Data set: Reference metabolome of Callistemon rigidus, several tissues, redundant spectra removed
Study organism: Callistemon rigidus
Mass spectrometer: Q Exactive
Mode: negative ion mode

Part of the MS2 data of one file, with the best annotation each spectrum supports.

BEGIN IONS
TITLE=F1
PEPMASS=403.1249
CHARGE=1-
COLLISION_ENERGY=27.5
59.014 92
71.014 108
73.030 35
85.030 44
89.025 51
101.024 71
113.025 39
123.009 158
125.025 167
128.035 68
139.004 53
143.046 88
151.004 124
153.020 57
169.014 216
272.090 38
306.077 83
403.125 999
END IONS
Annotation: C17H23O11-; most likely C17H24O11 as [M-H]-. No structure assigned. Estimated probability 0.99.
Peak assignments: m/z 59.014 C2H3O2- | m/z 71.014 C3H3O2- | m/z 73.030 C3H5O2- | m/z 85.030 C4H5O2- | m/z 89.025 C3H5O3- | m/z 101.024 C4H5O3- | m/z 113.025 C5H5O3- | m/z 125.025 C6H5O3- | m/z 153.020 C7H5O4- | m/z 169.014 C7H5O5- | m/z 272.090 C12H16O7-• | m/z 403.125 C17H23O11- precursor
Candidates for C17H24O11 [M-H]-, with the chance of each: CC(O)C(C)OC1OC(COC(=O)c2cc(O)c(O)c(O)c2)C(O)C(O)C1O (in silico) 15% | none of these 85%

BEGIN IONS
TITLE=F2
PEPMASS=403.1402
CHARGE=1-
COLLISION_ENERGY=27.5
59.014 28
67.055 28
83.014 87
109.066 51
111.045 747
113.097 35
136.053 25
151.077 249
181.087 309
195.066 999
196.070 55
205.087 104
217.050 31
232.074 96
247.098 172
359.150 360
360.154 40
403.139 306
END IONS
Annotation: Composition C21H23O8-; not identified further. Estimated probability 1.00.
Peak assignments: m/z 83.014 C4H3O2- | m/z 109.066 C7H9O- | m/z 111.045 C6H7O2- | m/z 151.077 C9H11O2- | m/z 181.087 C10H13O3- | m/z 195.066 C10H11O4- | m/z 205.087 C12H13O3- | m/z 247.098 C14H15O4- | m/z 359.150 C20H23O6- loss of CO2 | m/z 403.139 C21H23O8- precursor

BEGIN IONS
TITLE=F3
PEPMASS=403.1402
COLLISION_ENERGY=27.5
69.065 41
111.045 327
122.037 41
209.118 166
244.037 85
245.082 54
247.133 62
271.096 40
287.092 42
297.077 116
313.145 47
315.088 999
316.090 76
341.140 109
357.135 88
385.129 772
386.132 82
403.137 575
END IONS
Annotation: Unassigned.

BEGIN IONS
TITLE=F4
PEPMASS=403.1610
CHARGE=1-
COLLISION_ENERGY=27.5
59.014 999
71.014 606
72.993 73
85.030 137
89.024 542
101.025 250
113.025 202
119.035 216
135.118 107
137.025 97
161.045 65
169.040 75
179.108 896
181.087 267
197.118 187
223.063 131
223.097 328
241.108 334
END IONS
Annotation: C18H27O10-; most likely C18H28O10 as [M-H]-. No structure assigned. Estimated probability 0.96.
Peak assignments: m/z 59.014 C2H3O2- | m/z 71.014 C3H3O2- | m/z 72.993 C2HO3- | m/z 85.030 C4H5O2- | m/z 89.024 C3H5O3- | m/z 101.025 C4H5O3- | m/z 113.025 C5H5O3- | m/z 119.035 C4H7O4- | m/z 135.118 C10H15- | m/z 137.025 C7H5O3- | m/z 161.045 C6H9O5- | m/z 179.108 C11H15O2- | m/z 181.087 C10H13O3- | m/z 197.118 C11H17O3- | m/z 223.097 C12H15O4- | m/z 241.108 C12H17O5-

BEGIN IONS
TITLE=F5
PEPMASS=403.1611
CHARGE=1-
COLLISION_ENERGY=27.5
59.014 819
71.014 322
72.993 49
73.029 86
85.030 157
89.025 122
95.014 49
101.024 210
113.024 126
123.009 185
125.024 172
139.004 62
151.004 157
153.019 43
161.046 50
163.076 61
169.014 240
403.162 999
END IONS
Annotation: C18H27O10-; most likely C18H28O10 as [M-H]-. No structure assigned. Estimated probability 0.83.
Peak assignments: m/z 59.014 C2H3O2- | m/z 71.014 C3H3O2- | m/z 72.993 C2HO3- | m/z 73.029 C3H5O2- | m/z 85.030 C4H5O2- | m/z 89.025 C3H5O3- | m/z 95.014 C5H3O2- | m/z 101.024 C4H5O3- | m/z 113.024 C5H5O3- | m/z 125.024 C6H5O3- | m/z 153.019 C7H5O4- | m/z 161.046 C6H9O5- | m/z 163.076 C10H11O2- | m/z 169.014 C7H5O5- | m/z 403.162 C18H27O10- precursor
